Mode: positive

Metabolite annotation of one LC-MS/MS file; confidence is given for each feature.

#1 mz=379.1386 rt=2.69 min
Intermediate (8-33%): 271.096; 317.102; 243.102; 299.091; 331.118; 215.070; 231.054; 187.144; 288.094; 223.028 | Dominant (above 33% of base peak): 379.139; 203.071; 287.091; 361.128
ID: Precursor ion composition C19H23O8+; no structure assigned.
Annotated peaks: 203.071 C12H11O3+ | 215.070 C13H11O3+ | 243.102 C15H15O3+ | 271.096 C16H15O4+ | 287.091 C16H15O5+ (C3H8O3 lost) | 299.091 C17H15O5+ (C2H8O3 lost) | 317.102 C17H17O6+ (C2H6O2 lost) | 331.118 C18H19O6+ (CH4O2 lost) | 361.128 C19H21O7+ (H2O lost) | 379.139 precursor

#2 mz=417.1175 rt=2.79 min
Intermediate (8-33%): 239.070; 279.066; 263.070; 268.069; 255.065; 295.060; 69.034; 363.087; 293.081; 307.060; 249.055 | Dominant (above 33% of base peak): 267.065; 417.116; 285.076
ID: Best formula C21H20O9 as [M+H]+; not identified further.
Annotated peaks: 69.034 C4H5O+ | 239.070 C15H11O3+ | 249.055 C16H9O3+ | 255.065 C15H11O4+ | 263.070 C17H11O3+ | 267.065 C16H11O4+ | 279.066 C17H11O4+ | 285.076 C16H13O5+ | 293.081 C18H13O4+ | 295.060 C17H11O5+ | 307.060 C18H11O5+ | 363.087 C21H15O6+ (3 H2O lost) | 417.116 precursor

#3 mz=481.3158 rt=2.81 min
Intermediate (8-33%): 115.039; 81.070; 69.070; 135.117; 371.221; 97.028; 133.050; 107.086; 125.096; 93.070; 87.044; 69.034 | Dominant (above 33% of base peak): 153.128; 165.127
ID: Composition C27H45O7+; not identified further. Estimated probability 0.98.
Annotated peaks: 69.034 C4H5O+ | 69.070 C5H9+ | 81.070 C6H9+ | 87.044 C4H7O2+ | 93.070 C7H9+ | 97.028 C5H5O2+ | 107.086 C8H11+ | 115.039 C5H7O3+ | 125.096 C8H13O+ | 133.050 C5H9O4+ | 135.117 C10H15+ | 153.128 C10H17O+ | 165.127 C11H17O+
